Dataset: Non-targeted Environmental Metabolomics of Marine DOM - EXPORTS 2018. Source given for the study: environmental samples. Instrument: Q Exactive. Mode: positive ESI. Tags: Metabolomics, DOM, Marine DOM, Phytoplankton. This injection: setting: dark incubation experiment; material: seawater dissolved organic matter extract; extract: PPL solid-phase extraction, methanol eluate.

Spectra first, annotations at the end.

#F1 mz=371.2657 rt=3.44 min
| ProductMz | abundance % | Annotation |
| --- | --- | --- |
| 100.076 | 5 | C5H10NO+ |
| 100.112 | 14 | C6H14N+ |
| 111.044 | 9 | C6H7O2+ |
| 128.071 | 16 | C6H10NO2+ |
| 140.071 | 5 | C7H10NO2+ |
| 173.096 | 3 |  |
| 175.075 | 3 |  |
| 177.091 | 3 |  |
| 182.154 | 22 | C11H20NO+ (loss of C7H15N3O3) |
| 189.091 | 3 |  |
| 201.091 | 4 |  |
| 209.165 | 11 | C12H21N2O+ (loss of C6H14N2O3) |
| 210.149 | 100 | C12H20NO2+ (loss of C6H15N3O2) |
| 215.106 | 3 |  |
| 219.101 | 3 |  |
| 227.176 | 22 | C12H23N2O2+ (loss of C6H12N2O2) |
| 228.160 | 6 | C12H22NO3+ (loss of C6H13N3O) |
| 243.101 | 5 |  |
| 244.202 | 20 | C12H26N3O2+ (loss of C6H9NO2) |
| 247.097 | 4 |  |
| 261.113 | 5 |  |
| 271.097 | 4 |  |
| 275.092 | 3 |  |
| 289.107 | 7 |  |
| 307.118 | 7 |  |
| 308.115 | 3 |  |
| 317.101 | 4 |  |
| 335.113 | 5 |  |
| 336.110 | 5 |  |
| 336.228 | 8 | C18H30N3O3+ (loss of H2O + NH3) |
| 337.213 | 34 |  |
| 353.127 | 7 |  |
| 353.256 | 3 |  |
| 354.119 | 5 |  |
| 354.239 | 39 | C18H32N3O4+ (loss of NH3) |
| 371.265 | 27 | precursor |
#F2 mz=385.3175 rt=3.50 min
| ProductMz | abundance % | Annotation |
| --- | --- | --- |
| 83.086 | 2 | C6H11+ |
| 100.112 | 33 | C6H14N+ |
| 117.139 | 1 | C6H17N2+ |
| 142.123 | 18 | C8H16NO+ |
| 159.149 | 3 | C8H19N2O+ |
| 201.091 | 1 |  |
| 209.165 | 13 | C12H21N2O+ (loss of C8H20N2O2) |
| 210.149 | 6 | C12H20NO2+ (loss of C8H21N3O) |
| 215.107 | 1 |  |
| 217.087 | 1 |  |
| 227.176 | 6 | C12H23N2O2+ (loss of C8H18N2O) |
| 228.160 | 3 | C12H22NO3+ (loss of C8H19N3) |
| 229.086 | 1 |  |
| 231.104 | 2 |  |
| 243.102 | 1 |  |
| 247.097 | 1 |  |
| 257.117 | 1 |  |
| 261.113 | 1 |  |
| 269.186 | 6 | C14H25N2O3+ (loss of C6H16N2) |
| 275.092 | 1 |  |
| 275.128 | 1 |  |
| 285.112 | 2 |  |
| 293.103 | 1 |  |
| 303.086 | 2 |  |
| 303.123 | 2 |  |
| 321.097 | 2 |  |
| 321.134 | 2 |  |
| 331.118 | 1 |  |
| 349.088 | 2 |  |
| 349.127 | 2 |  |
| 350.127 | 2 |  |
| 367.104 | 2 |  |
| 367.146 | 2 |  |
| 367.307 | 5 | C20H39N4O2+ (loss of H2O) |
| 368.137 | 2 |  |
| 385.318 | 100 | precursor |
#F3 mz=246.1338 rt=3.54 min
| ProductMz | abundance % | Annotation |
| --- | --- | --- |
| 83.049 | 2 |  |
| 86.060 | 100 | C4H8NO+ (loss of C7H12O4) |
| 100.076 | 3 |  |
| 101.060 | 35 | C5H9O2+ (loss of C6H11NO3) |
| 111.044 | 8 | C6H7O2+ (loss of C5H13NO3) |
| 118.086 | 6 | C5H12NO2+ (loss of C6H8O3) |
| 129.054 | 3 |  |
| 150.091 | 47 | C9H12NO+ (loss of C2H8O4) |
| 152.107 | 13 | C9H14NO+ (loss of C2H6O4) |
| 168.102 | 3 |  |
| 178.086 | 81 | C10H12NO2+ (loss of CH8O3) |
| 196.097 | 22 | C10H14NO3+ (loss of CH6O2) |
| 200.128 | 14 | C10H18NO3+ (loss of CH2O2) |
| 214.107 | 1 |  |
| 228.123 | 29 | C11H18NO4+ (loss of H2O) |
| 246.131 | 7 |  |
#F4 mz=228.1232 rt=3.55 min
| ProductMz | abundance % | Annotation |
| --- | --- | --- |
| 79.055 | 1 |  |
| 82.065 | 1 |  |
| 83.049 | 4 | C5H7O+ (loss of C6H11NO3) |
| 84.089 | 1 |  |
| 86.060 | 100 | C4H8NO+ (loss of C7H10O3) |
| 100.076 | 3 |  |
| 100.112 | 28 | C6H14N+ (loss of C5H4O4) |
| 101.060 | 43 | C5H9O2+ (loss of C6H9NO2) |
| 101.115 | 23 |  |
| 107.086 | 2 |  |
| 109.065 | 1 |  |
| 110.060 | 2 |  |
| 111.044 | 5 | C6H7O2+ (loss of C5H11NO2) |
| 112.076 | 1 |  |
| 122.096 | 2 |  |
| 123.081 | 1 |  |
| 136.076 | 1 |  |
| 150.091 | 86 | C9H12NO+ (loss of C2H6O3) |
| 152.107 | 16 | C9H14NO+ (loss of C2H4O3) |
| 154.086 | 2 |  |
| 164.107 | 1 |  |
| 165.091 | 2 |  |
| 168.066 | 2 |  |
| 168.102 | 9 | C9H14NO2+ (loss of C2H4O2) |
| 178.086 | 79 | C10H12NO2+ (loss of CH6O2) |
| 182.081 | 10 | C9H12NO3+ (loss of C2H6O) |
| 182.117 | 3 |  |
| 193.086 | 2 |  |
| 196.060 | 2 |  |
| 196.097 | 9 | C10H14NO3+ (loss of CH4O) |
| 200.128 | 24 | C10H18NO3+ (loss of CO) |
| 210.076 | 2 |  |
| 210.112 | 6 | C11H16NO3+ (loss of H2O) |
| 210.168 | 14 |  |
| 211.096 | 2 |  |
| 228.123 | 11 | precursor |
#F5 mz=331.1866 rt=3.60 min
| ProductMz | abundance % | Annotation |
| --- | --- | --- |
| 83.049 | 1 |  |
| 86.060 | 100 | C4H8NO+ |
| 87.044 | 3 |  |
| 101.060 | 13 | C5H9O2+ |
| 104.071 | 1 |  |
| 111.044 | 3 |  |
| 118.086 | 2 |  |
| 123.080 | 1 |  |
| 147.080 | 1 |  |
| 150.091 | 27 | C9H12NO+ (loss of C6H15NO5) |
| 151.076 | 2 |  |
| 152.107 | 8 | C9H14NO+ (loss of C6H13NO5) |
| 161.096 | 1 |  |
| 163.076 | 1 |  |
| 168.102 | 2 |  |
| 175.075 | 1 |  |
| 178.086 | 51 | C10H12NO2+ (loss of C5H15NO4) |
| 186.113 | 3 |  |
| 189.092 | 1 |  |
| 193.086 | 1 |  |
| 196.097 | 19 | C10H14NO3+ (loss of C5H13NO3) |
| 200.128 | 3 |  |
| 214.107 | 9 | C10H16NO4+ (loss of C5H11NO2) |
| 221.081 | 1 |  |
| 228.123 | 27 | C11H18NO4+ (loss of C4H9NO2) |
| 228.160 | 1 |  |
| 249.112 | 1 |  |
| 268.121 | 1 |  |
| 277.106 | 1 |  |
| 278.107 | 1 |  |
| 296.118 | 2 |  |
| 313.116 | 1 |  |
| 313.178 | 1 |  |
| 314.129 | 2 |  |
#F6 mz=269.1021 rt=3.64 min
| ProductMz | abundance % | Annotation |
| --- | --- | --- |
| 83.049 | 6 | C5H7O+ (loss of C8H10O5) |
| 95.049 | 3 |  |
| 107.085 | 4 |  |
| 109.065 | 4 | C7H9O+ (loss of C6H8O5) |
| 111.044 | 7 | C6H7O2+ (loss of C7H10O4) |
| 121.065 | 4 |  |
| 131.085 | 3 |  |
| 133.101 | 7 | C10H13+ (loss of C3H4O6) |
| 135.081 | 5 | C9H11O+ (loss of C4H6O5) |
| 137.060 | 10 | C8H9O2+ (loss of C5H8O4) |
| 139.039 | 3 |  |
| 140.070 | 4 |  |
| 145.101 | 3 |  |
| 149.060 | 4 | C9H9O2+ (loss of C4H8O4) |
| 149.096 | 11 | C10H13O+ (loss of C3H4O5) |
| 153.091 | 7 | C9H13O2+ (loss of C4H4O4) |
| 155.070 | 3 |  |
| 159.081 | 5 | C11H11O+ (loss of C2H6O5) |
| 161.096 | 6 | C11H13O+ (loss of C2H4O5) |
| 163.076 | 6 | C10H11O2+ (loss of C3H6O4) |
| 177.091 | 32 | C11H13O2+ (loss of C2H4O4) |
| 179.107 | 3 |  |
| 191.069 | 4 |  |
| 191.106 | 3 |  |
| 195.101 | 17 | C11H15O3+ (loss of C2H2O3) |
| 205.086 | 36 | C12H13O3+ (loss of CH2O2 + H2O) |
| 205.123 | 3 |  |
| 206.117 | 5 |  |
| 209.079 | 3 |  |
| 223.097 | 100 | C12H15O4+ (loss of CH2O2) |
| 237.125 | 3 |  |
| 251.094 | 4 |  |
| 251.102 | 5 |  |
| 251.140 | 4 |  |
| 252.122 | 4 |  |
| 269.102 | 43 | precursor |
#F7 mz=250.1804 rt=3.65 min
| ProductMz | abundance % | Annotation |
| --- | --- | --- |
| 83.086 | 1 |  |
| 91.054 | 43 | C7H7+ (loss of C8H17NO2) |
| 97.065 | 1 |  |
| 107.086 | 1 |  |
| 110.097 | 1 |  |
| 111.080 | 1 |  |
| 121.101 | 1 |  |
| 122.097 | 2 |  |
| 123.068 | 2 |  |
| 138.092 | 1 |  |
| 149.096 | 1 |  |
| 150.091 | 1 |  |
| 158.118 | 19 | C8H16NO2+ (loss of C7H8) |
| 160.053 | 1 |  |
| 169.086 | 1 |  |
| 176.107 | 1 |  |
| 186.092 | 1 |  |
| 188.107 | 1 |  |
| 190.086 | 1 |  |
| 190.123 | 1 |  |
| 204.066 | 1 |  |
| 204.101 | 2 |  |
| 204.138 | 1 |  |
| 218.081 | 1 |  |
| 218.118 | 1 |  |
| 222.113 | 1 |  |
| 232.061 | 2 |  |
| 232.096 | 4 |  |
| 232.132 | 2 |  |
| 232.170 | 1 |  |
| 250.180 | 100 | precursor |
#F8 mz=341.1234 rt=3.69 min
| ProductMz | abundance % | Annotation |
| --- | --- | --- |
| 109.065 | 29 | C7H9O+ |
| 143.086 | 30 | C11H11+ (loss of C5H10O8) |
| 147.080 | 29 | C10H11O+ (loss of C6H10O7) |
| 157.101 | 30 | C12H13+ (loss of C4H8O8) |
| 159.117 | 38 | C12H15+ (loss of C4H6O8) |
| 161.096 | 35 | C11H13O+ (loss of C5H8O7) |
| 171.117 | 29 | C13H15+ (loss of C3H6O8) |
| 173.096 | 34 | C12H13O+ (loss of C4H8O7) |
| 175.075 | 36 | C11H11O2+ (loss of C5H10O6) |
| 177.090 | 30 | C11H13O2+ (loss of C5H8O6) |
| 185.096 | 30 | C13H13O+ (loss of C3H8O7) |
| 187.111 | 32 | C13H15O+ (loss of C3H6O7) |
| 189.091 | 65 | C12H13O2+ (loss of C4H8O6) |
| 191.107 | 35 | C12H15O2+ (loss of C4H6O6) |
| 203.106 | 45 | C13H15O2+ (loss of C3H6O6) |
| 213.092 | 28 | C14H13O2+ (loss of C2H8O6) |
| 215.106 | 44 | C14H15O2+ (loss of C2H6O6) |
| 217.085 | 58 | C13H13O3+ (loss of C3H8O5) |
| 231.101 | 71 |  |
| 233.117 | 40 | C14H17O3+ (loss of C2H4O5) |
| 235.094 | 41 |  |
| 245.082 | 32 | C14H13O4+ (loss of C2H8O4) |
| 249.115 | 31 |  |
| 259.096 | 73 | C15H15O4+ (loss of CH6O4) |
| 259.132 | 35 |  |
| 263.089 | 39 |  |
| 277.110 | 89 |  |
| 287.094 | 30 |  |
| 295.122 | 48 |  |
| 305.106 | 60 |  |
| 305.142 | 29 |  |
| 306.102 | 32 |  |
| 323.114 | 100 | C16H19O7+ (loss of H2O) |
| 324.113 | 30 |  |
| 324.144 | 43 |  |
| 341.127 | 94 | precursor |
#F9 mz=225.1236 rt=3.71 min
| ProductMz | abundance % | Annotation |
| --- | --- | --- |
| 87.044 | 2 |  |
| 93.070 | 3 |  |
| 95.049 | 2 |  |
| 99.044 | 3 |  |
| 105.070 | 3 |  |
| 107.086 | 3 |  |
| 109.065 | 4 | C7H9O+ (loss of C4H8N2O2) |
| 119.086 | 4 |  |
| 121.101 | 3 |  |
| 123.080 | 4 |  |
| 133.065 | 2 |  |
| 133.101 | 3 |  |
| 137.060 | 2 |  |
| 137.096 | 4 |  |
| 147.081 | 2 |  |
| 149.097 | 2 |  |
| 151.075 | 4 |  |
| 151.086 | 23 | C8H11N2O+ (loss of C3H6O2) |
| 161.060 | 2 |  |
| 161.096 | 4 |  |
| 165.018 | 3 |  |
| 165.091 | 5 | C10H13O2+ (loss of CH4N2O) |
| 175.087 | 4 |  |
| 179.069 | 3 |  |
| 179.104 | 3 |  |
| 179.120 | 3 |  |
| 180.102 | 2 |  |
| 182.050 | 11 |  |
| 183.029 | 2 |  |
| 183.113 | 100 | C9H15N2O2+ (loss of C2H2O) |
| 193.097 | 31 | C10H13N2O2+ (loss of CH4O) |
| 207.066 | 2 |  |
| 207.113 | 15 | C11H15N2O2+ (loss of H2O) |
| 207.138 | 4 |  |
| 208.096 | 2 |  |
| 225.125 | 6 | precursor |
#F10 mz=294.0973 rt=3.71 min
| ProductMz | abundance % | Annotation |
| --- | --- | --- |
| 110.060 | 3 |  |
| 124.076 | 25 | C7H10NO+ (loss of C7H6O5) |
| 138.091 | 4 |  |
| 148.075 | 3 |  |
| 166.086 | 6 | C9H12NO2+ (loss of C5H4O4) |
| 176.107 | 3 |  |
| 180.101 | 9 | C10H14NO2+ (loss of C4H2O4) |
| 188.107 | 5 | C12H14NO+ (loss of C2H2O5) |
| 190.087 | 4 |  |
| 202.087 | 4 |  |
| 204.101 | 8 | C12H14NO2+ (loss of C2H2O4) |
| 206.081 | 4 | C11H12NO3+ (loss of C3H4O3) |
| 208.097 | 34 | C11H14NO3+ (loss of C3H2O3) |
| 216.102 | 14 | C13H14NO2+ (loss of CH2O4) |
| 220.097 | 4 |  |
| 230.082 | 7 | C13H12NO3+ (loss of CH2O2 + H2O) |
| 230.117 | 5 |  |
| 232.098 | 5 |  |
| 234.113 | 4 |  |
| 244.096 | 5 |  |
| 248.091 | 6 | C13H14NO4+ (loss of CH2O2) |
| 248.128 | 6 |  |
| 249.131 | 5 |  |
| 250.107 | 3 |  |
| 250.144 | 3 |  |
| 258.077 | 3 |  |
| 258.111 | 5 |  |
| 262.108 | 8 |  |
| 262.129 | 3 |  |
| 276.087 | 100 | C14H14NO5+ (loss of H2O) |
| 276.123 | 21 |  |
| 276.160 | 4 |  |
| 276.196 | 4 |  |
| 277.119 | 3 |  |
| 277.154 | 3 |  |
| 294.099 | 19 | precursor |
#F11 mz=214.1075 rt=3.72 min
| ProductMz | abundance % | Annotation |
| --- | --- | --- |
| 79.055 | 8 | C6H7+ (loss of C4H9NO4) |
| 81.070 | 12 | C6H9+ (loss of C4H7NO4) |
| 83.049 | 11 | C5H7O+ (loss of C5H9NO3) |
| 86.060 | 100 | C4H8NO+ (loss of C6H8O3) |
| 95.049 | 10 | C6H7O+ (loss of C4H9NO3) |
| 97.065 | 8 | C6H9O+ (loss of C4H7NO3) |
| 98.097 | 12 | C6H12N+ (loss of C4H4O4) |
| 114.091 | 11 | C6H12NO+ (loss of C4H4O3) |
| 124.076 | 22 | C7H10NO+ (loss of C3H6O3) |
| 126.091 | 15 | C7H12NO+ (loss of C3H4O3) |
| 136.076 | 13 | C8H10NO+ (loss of C2H6O3) |
| 137.060 | 12 | C8H9O2+ (loss of C2H7NO2) |
| 139.075 | 10 | C8H11O2+ (loss of C2H5NO2) |
| 140.070 | 12 | C7H10NO2+ (loss of C3H6O2) |
| 141.000 | 11 |  |
| 150.090 | 26 |  |
| 151.076 | 12 | C9H11O2+ (loss of CH5NO2) |
| 153.091 | 8 | C9H13O2+ (loss of CH3NO2) |
| 154.086 | 34 | C8H12NO2+ (loss of C2H4O2) |
| 164.071 | 8 | C9H10NO2+ (loss of CH6O2) |
| 168.101 | 23 | C9H14NO2+ (loss of CH2O2) |
| 168.138 | 11 |  |
| 169.086 | 13 | C9H13O3+ (loss of CH3NO) |
| 178.085 | 19 |  |
| 178.122 | 17 |  |
| 179.070 | 11 | C10H11O3+ (loss of H2O + NH3) |
| 182.045 | 16 |  |
| 182.081 | 21 | C9H12NO3+ (loss of CH4O) |
| 182.117 | 10 |  |
| 182.154 | 10 |  |
| 186.112 | 20 | C9H16NO3+ (loss of CO) |
| 196.076 | 41 |  |
| 196.097 | 19 | C10H14NO3+ (loss of H2O) |
| 196.133 | 27 |  |
| 197.082 | 18 |  |
| 214.107 | 22 | precursor |
#F12 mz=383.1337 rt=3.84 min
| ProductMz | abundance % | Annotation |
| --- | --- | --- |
| 157.101 | 24 | C12H13+ |
| 173.097 | 22 | C12H13O+ |
| 175.076 | 22 | C11H11O2+ |
| 185.096 | 28 | C13H13O+ (loss of C5H10O8) |
| 187.112 | 28 | C13H15O+ (loss of C5H8O8) |
| 189.091 | 23 | C12H13O2+ (loss of C6H10O7) |
| 199.112 | 21 | C14H15O+ (loss of C4H8O8) |
| 201.091 | 25 | C13H13O2+ (loss of C5H10O7) |
| 203.070 | 24 | C12H11O3+ (loss of C6H12O6) |
| 203.106 | 27 | C13H15O2+ (loss of C5H8O7) |
| 213.092 | 26 | C14H13O2+ (loss of C4H10O7) |
| 215.107 | 23 | C14H15O2+ (loss of C4H8O7) |
| 217.087 | 25 | C13H13O3+ (loss of C5H10O6) |
| 227.107 | 33 | C15H15O2+ (loss of C3H8O7) |
| 229.123 | 31 | C15H17O2+ (loss of C3H6O7) |
| 231.101 | 31 | C14H15O3+ (loss of C4H8O6) |
| 241.123 | 23 | C16H17O2+ (loss of C2H6O7) |
| 245.117 | 37 | C15H17O3+ (loss of C3H6O6) |
| 259.096 | 34 | C15H15O4+ (loss of C3H8O5) |
| 273.113 | 46 | C16H17O4+ (loss of C2H6O5) |
| 275.128 | 25 | C16H19O4+ (loss of C2H4O5) |
| 277.109 | 21 |  |
| 291.125 | 23 |  |
| 301.108 | 65 | C17H17O5+ (loss of CH6O4) |
| 301.145 | 33 |  |
| 305.106 | 25 |  |
| 319.119 | 67 |  |
| 319.155 | 25 |  |
| 329.139 | 22 |  |
| 337.130 | 41 |  |
| 347.114 | 63 | C18H19O7+ (loss of 2 H2O) |
| 347.152 | 31 |  |
| 365.123 | 84 | C18H21O8+ (loss of H2O) |
| 366.116 | 24 |  |
| 366.159 | 21 |  |
| 383.134 | 100 | precursor |
#F13 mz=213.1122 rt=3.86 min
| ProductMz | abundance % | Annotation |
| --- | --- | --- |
| 79.055 | 4 | C6H7+ (loss of C5H10O4) |
| 81.070 | 3 | C6H9+ (loss of C5H8O4) |
| 91.054 | 3 | C7H7+ (loss of C4H10O4) |
| 93.070 | 6 | C7H9+ (loss of C4H8O4) |
| 95.049 | 3 | C6H7O+ (loss of C5H10O3) |
| 95.086 | 3 | C7H11+ (loss of C4H6O4) |
| 99.044 | 2 |  |
| 105.070 | 4 | C8H9+ (loss of C3H8O4) |
| 107.086 | 35 | C8H11+ (loss of C3H6O4) |
| 109.065 | 6 | C7H9O+ (loss of C4H8O3) |
| 111.044 | 3 |  |
| 111.081 | 2 | C7H11O+ (loss of C4H6O3) |
| 119.086 | 7 | C9H11+ (loss of C2H6O4) |
| 121.065 | 3 | C8H9O+ (loss of C3H8O3) |
| 121.101 | 19 | C9H13+ (loss of C2H4O4) |
| 123.080 | 4 |  |
| 125.060 | 2 |  |
| 125.096 | 3 | C8H13O+ (loss of C3H4O3) |
| 131.086 | 5 | C10H11+ (loss of CH6O4) |
| 135.044 | 2 |  |
| 135.081 | 11 | C9H11O+ (loss of C2H6O3) |
| 137.060 | 2 | C8H9O2+ (loss of C3H8O2) |
| 139.075 | 3 |  |
| 147.081 | 7 | C10H11O+ (loss of CH6O3) |
| 149.096 | 29 | C10H13O+ (loss of CH2O2 + H2O) |
| 151.075 | 3 | C9H11O2+ (loss of C2H6O2) |
| 153.055 | 6 |  |
| 153.091 | 9 | C9H13O2+ (loss of C2H4O2) |
| 159.081 | 3 |  |
| 163.076 | 3 | C10H11O2+ (loss of CH6O2) |
| 165.091 | 6 | C10H13O2+ (loss of CH4O2) |
| 167.070 | 5 |  |
| 167.107 | 6 | C10H15O2+ (loss of CH2O2) |
| 177.091 | 34 | C11H13O2+ (loss of 2 H2O) |
| 195.102 | 13 | C11H15O3+ (loss of H2O) |
| 213.112 | 100 | precursor |
#F14 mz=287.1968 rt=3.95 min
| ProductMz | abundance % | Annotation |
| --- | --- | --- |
| 83.049 | 1 |  |
| 83.086 | 5 | C6H11+ |
| 93.070 | 1 |  |
| 97.065 | 1 |  |
| 100.112 | 37 | C6H14N+ (loss of C8H13NO4) |
| 101.060 | 2 |  |
| 105.070 | 1 |  |
| 107.085 | 1 |  |
| 109.065 | 2 |  |
| 111.044 | 3 |  |
| 119.086 | 1 |  |
| 121.065 | 1 |  |
| 121.101 | 1 |  |
| 125.060 | 2 |  |
| 128.071 | 1 |  |
| 135.081 | 1 |  |
| 139.075 | 1 |  |
| 142.123 | 100 | C8H16NO+ (loss of C6H11NO3) |
| 159.149 | 15 | C8H19N2O+ (loss of C6H8O3) |
| 163.076 | 2 |  |
| 165.091 | 1 |  |
| 167.071 | 2 |  |
| 177.091 | 2 |  |
| 181.086 | 2 |  |
| 182.154 | 4 | C11H20NO+ (loss of C3H7NO3) |
| 191.071 | 2 |  |
| 205.086 | 2 |  |
| 209.080 | 2 |  |
| 210.149 | 22 | C12H20NO2+ (loss of C2H7NO2) |
| 223.095 | 3 |  |
| 228.160 | 15 | C12H22NO3+ (loss of C2H5NO) |
| 241.191 | 3 |  |
| 251.091 | 1 |  |
| 269.100 | 2 |  |
| 269.186 | 62 | C14H25N2O3+ (loss of H2O) |
| 287.201 | 7 |  |
#F15 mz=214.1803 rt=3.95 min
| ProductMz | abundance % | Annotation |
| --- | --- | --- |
| 79.054 | 1 | C6H7+ (loss of C6H17NO2) |
| 81.034 | 3 | C5H5O+ (loss of C7H19NO) |
| 84.081 | 2 | C5H10N+ (loss of C7H14O2) |
| 86.060 | 1 | C4H8NO+ (loss of C8H16O) |
| 86.097 | 3 | C5H12N+ (loss of C7H12O2) |
| 93.070 | 2 | C7H9+ (loss of C5H15NO2) |
| 95.049 | 2 | C6H7O+ (loss of C6H17NO) |
| 95.086 | 2 | C7H11+ (loss of C5H13NO2) |
| 96.081 | 2 | C6H10N+ (loss of C6H14O2) |
| 97.065 | 4 | C6H9O+ (loss of C6H15NO) |
| 107.086 | 1 | C8H11+ (loss of C4H13NO2) |
| 109.065 | 2 | C7H9O+ (loss of C5H15NO) |
| 110.068 | 1 |  |
| 112.076 | 5 | C6H10NO+ (loss of C6H14O) |
| 114.091 | 17 | C6H12NO+ (loss of C6H12O) |
| 124.075 | 2 |  |
| 126.091 | 2 | C7H12NO+ (loss of C5H12O) |
| 128.107 | 2 | C7H14NO+ (loss of C5H10O) |
| 129.091 | 15 | C7H13O2+ (loss of C5H11N) |
| 136.076 | 2 |  |
| 137.060 | 2 |  |
| 138.091 | 2 |  |
| 140.070 | 2 |  |
| 141.000 | 2 |  |
| 146.118 | 15 | C7H16NO2+ (loss of C5H8) |
| 154.086 | 6 |  |
| 156.074 | 2 |  |
| 164.071 | 2 |  |
| 168.102 | 2 |  |
| 172.060 | 2 |  |
| 172.097 | 14 |  |
| 179.106 | 2 |  |
| 182.081 | 2 |  |
| 196.096 | 3 |  |
| 196.133 | 4 |  |
| 214.180 | 100 | precursor |
#F16 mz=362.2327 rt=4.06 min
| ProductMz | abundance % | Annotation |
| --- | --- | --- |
| 79.055 | 2 | C6H7+ |
| 81.070 | 2 | C6H9+ |
| 82.065 | 4 | C5H8N+ |
| 91.054 | 2 | C7H7+ |
| 93.070 | 2 | C7H9+ |
| 95.049 | 2 | C6H7O+ |
| 98.060 | 1 | C5H8NO+ |
| 105.070 | 2 | C8H9+ |
| 107.085 | 2 | C8H11+ |
| 109.065 | 2 | C7H9O+ |
| 112.076 | 2 | C6H10NO+ |
| 124.076 | 2 | C7H10NO+ |
| 136.075 | 1 | C8H10NO+ |
| 138.091 | 5 | C8H12NO+ |
| 150.091 | 2 | C9H12NO+ |
| 154.086 | 2 | C8H12NO2+ |
| 156.102 | 2 | C8H14NO2+ |
| 168.102 | 4 | C9H14NO2+ (loss of C12H18O2) |
| 186.113 | 4 | C9H16NO3+ (loss of C12H16O) |
| 202.122 | 4 | C13H16NO+ (loss of C8H16O3) |
| 207.114 | 6 |  |
| 220.134 | 3 | C13H18NO2+ (loss of C8H14O2) |
| 236.129 | 2 | C13H18NO3+ (loss of C8H14O) |
| 238.144 | 11 | C13H20NO3+ (loss of C8H12O) |
| 248.164 | 1 | C15H22NO2+ (loss of C6H10O2) |
| 281.103 | 3 |  |
| 291.123 | 1 |  |
| 294.170 | 33 | C16H24NO4+ (loss of C5H8) |
| 299.113 | 2 |  |
| 309.097 | 2 |  |
| 309.133 | 2 |  |
| 327.107 | 3 |  |
| 327.144 | 2 |  |
| 344.154 | 2 |  |
| 344.222 | 5 | C21H30NO3+ (loss of H2O) |
| 362.234 | 100 | precursor |
#F17 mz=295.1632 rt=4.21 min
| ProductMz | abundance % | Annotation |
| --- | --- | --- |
| 105.070 | 2 | C8H9+ (loss of C5H15N2NaO4) |
| 119.086 | 2 | C9H11+ (loss of C4H13N2NaO4) |
| 121.101 | 2 | C9H13+ (loss of C4H11N2NaO4) |
| 124.076 | 2 | C7H10NO+ (loss of C6H14NNaO3) |
| 131.086 | 2 | C10H11+ (loss of C3H13N2NaO4) |
| 133.101 | 2 | C10H13+ (loss of C3H11N2NaO4) |
| 143.086 | 2 | C11H11+ (loss of C2H13N2NaO4) |
| 145.101 | 2 | C11H13+ (loss of C2H11N2NaO4) |
| 147.080 | 2 | C10H11O+ (loss of C3H13N2NaO3) |
| 157.101 | 2 | C12H13+ (loss of CH11N2NaO4) |
| 159.081 | 2 | C11H11O+ (loss of C2H13N2NaO3) |
| 159.117 | 2 | C12H15+ (loss of CH9N2NaO4) |
| 161.096 | 4 | C11H13O+ (loss of C2H11N2NaO3) |
| 175.075 | 2 | C11H11O2+ (loss of C2H13N2NaO2) |
| 175.111 | 2 | C12H15O+ (loss of CH9N2NaO3) |
| 177.091 | 2 | C11H13O2+ (loss of C2H11N2NaO2) |
| 179.070 | 2 | C10H11O3+ (loss of C3H13N2NaO) |
| 187.111 | 2 |  |
| 189.091 | 3 | C12H13O2+ (loss of CH11N2NaO2) |
| 189.126 | 2 |  |
| 203.106 | 3 | C13H15O2+ (loss of H9N2NaO2) |
| 217.084 | 2 |  |
| 217.120 | 2 | C12H18NaO2+ (loss of CH6N2O2) |
| 231.101 | 5 |  |
| 231.136 | 2 |  |
| 232.097 | 2 |  |
| 237.110 | 3 | C11H18NaO4+ (loss of C2H6N2) |
| 249.111 | 5 | C12H18NaO4+ (loss of CH6N2) |
| 259.095 | 2 |  |
| 259.132 | 2 |  |
| 260.129 | 2 |  |
| 263.139 | 3 |  |
| 277.112 | 4 |  |
| 277.153 | 4 | C13H22N2NaO3+ (loss of H2O) |
| 278.139 | 2 |  |
| 295.163 | 100 | precursor |
#F18 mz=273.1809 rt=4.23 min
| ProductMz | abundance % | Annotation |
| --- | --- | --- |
| 83.049 | 10 | C5H7O+ (loss of C8H18N2O3) |
| 93.070 | 10 | C7H9+ (loss of C6H16N2O4) |
| 96.081 | 50 | C6H10N+ (loss of C7H15NO4) |
| 107.086 | 14 | C8H11+ (loss of C5H14N2O4) |
| 109.065 | 15 | C7H9O+ (loss of C6H16N2O3) |
| 111.044 | 23 | C6H7O2+ (loss of C7H18N2O2) |
| 113.060 | 11 | C6H9O2+ (loss of C7H16N2O2) |
| 114.091 | 100 | C6H12NO+ (loss of C7H13NO3) |
| 121.065 | 12 | C8H9O+ (loss of C5H16N2O3) |
| 123.081 | 11 |  |
| 125.060 | 10 | C7H9O2+ (loss of C6H16N2O2) |
| 128.071 | 19 | C6H10NO2+ (loss of C7H15NO2) |
| 129.091 | 36 | C7H13O2+ (loss of C6H12N2O2) |
| 135.081 | 11 | C9H11O+ (loss of C4H14N2O3) |
| 146.118 | 16 | C7H16NO2+ (loss of C6H9NO2) |
| 149.096 | 12 | C10H13O+ (loss of C3H12N2O3) |
| 153.091 | 11 | C9H13O2+ (loss of C4H12N2O2) |
| 163.075 | 12 | C10H11O2+ (loss of C3H14N2O2) |
| 167.070 | 10 |  |
| 169.086 | 11 | C9H13O3+ (loss of C4H12N2O) |
| 177.055 | 10 |  |
| 177.091 | 17 | C11H13O2+ (loss of C2H12N2O2) |
| 178.058 | 14 |  |
| 178.123 | 14 | C11H16NO+ (loss of C2H9NO3) |
| 180.138 | 10 | C11H18NO+ (loss of C2H7NO3) |
| 181.086 | 40 | C10H13O3+ (loss of C3H12N2O) |
| 195.065 | 12 |  |
| 195.103 | 12 |  |
| 206.118 | 47 | C12H16NO2+ (loss of CH9NO2) |
| 209.117 | 12 | C12H17O3+ (loss of CH8N2O) |
| 224.128 | 84 | C12H18NO3+ (loss of CH7NO) |
| 228.159 | 38 | C12H22NO3+ (loss of CH3NO) |
| 237.111 | 13 |  |
| 238.079 | 28 |  |
| 255.115 | 9 |  |
| 256.154 | 100 | C13H22NO4+ (loss of NH3) |

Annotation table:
F1 (371.2657): The ion is C18H35N4O4+. Confidence 0.95.
F2 (385.3175): C20H41N4O3+; most likely C20H40N4O3 as [M+H]+. No structure assigned. Class: Carboxylic acids and derivatives.
Structure candidates for C20H40N4O3 [M+H]+, most likely first: 0.19 CC(=O)NCCCCCCNC(=O)CCCCC(=O)NCCCCCCN (in silico); 0.81 something else
F3 (246.1338): The ion is C11H20NO5+. Class: Carboxylic acids and derivatives. Confidence 1.00.
F4 (228.1232): The ion is C11H18NO4+. May be an in-source fragment of F3.
F5 (331.1866): C15H27N2O6+; most likely C15H26N2O6 as [M+H]+. No structure assigned. Class: Carboxylic acids and derivatives.
Structure candidates for C15H26N2O6 [M+H]+, most likely first: 0.10 O=C(O)CCCNC(=O)CCCCCC(=O)NCCCC(=O)O; 0.90 something else
F6 (269.1021): C13H17O6+; most likely C13H16O6 as [M+H]+. No structure assigned. Confidence 0.88.
F7 (250.1804): C15H24NO2+; most likely C15H24NO2 as [M]+. No structure assigned. Confidence 0.88.
Structure candidates, most likely first: 0.21 C[N+](C)(CCCCCC(=O)O)Cc1ccccc1 as [M]+ (in silico); 0.03 8-(benzylamino)octanoic acid, O=C(O)CCCCCCCNCc1ccccc1 as [M+H]+; 0.76 something else
F8 (341.1234): C16H21O8+; most likely C16H20O8 as [M+H]+. No structure assigned. Confidence 0.93.
F9 (225.1236): The ion is C11H17N2O3+. Confidence 1.00.
F10 (294.0973): C14H16NO6+; most likely C14H15NO6 as [M+H]+. No structure assigned.
F11 (214.1075): The ion is C10H16NO4+. Confidence 0.99.
F12 (383.1337): C18H23O9+; most likely C18H22O9 as [M+H]+. No structure assigned.
F13 (213.1122): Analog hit: 7,8-dihydroxy-3,5,7-trimethyl-8,8a-dihydro-1H-isochromen-6(7H)-one | CC1=CC2=C(C)C(=O)C(C)(O)C(O)C2CO1 | [M+H]+ | delta -12.0000 | -C. So [M+H]+ of C11H16O4. The link is tentative.
F14 (287.1968): C14H27N2O4+; most likely C14H26N2O4 as [M+H]+. No structure assigned. Class: Fatty Acyls. Confidence 0.95.
Structure candidates for C14H26N2O4 [M+H]+, most likely first: 0.17 CC(=O)NCCCCCCNC(=O)CCCCC(=O)O (in silico); 0.83 something else
F15 (214.1803): C12H24NO2+; most likely C12H23NO2 as [M+H]+. No structure assigned. Class: Fatty Acyls. Confidence 0.95.
Structure candidates for C12H23NO2 [M+H]+, most likely first: 0.19 COC(=O)CCCCCNC1CCCC1 (in silico); 0.81 something else
F16 (362.2327): C21H32NO4+; most likely C21H31NO4 as [M+H]+. No structure assigned.
F17 (295.1632): C13H24N2NaO4+; most likely C13H24N2O4 as [M+Na]+. No structure assigned. Class: Fatty Acyls. Another ion of the same compound would help confirm this.
F18 (273.1809): C13H25N2O4+; most likely C13H24N2O4 as [M+H]+. No structure assigned. Class: Fatty Acyls.
Structure candidates for C13H24N2O4 [M+H]+, most likely first: 0.19 COC(=O)CCCCCNC(=O)CCCCC(N)=O (in silico); 0.81 something else
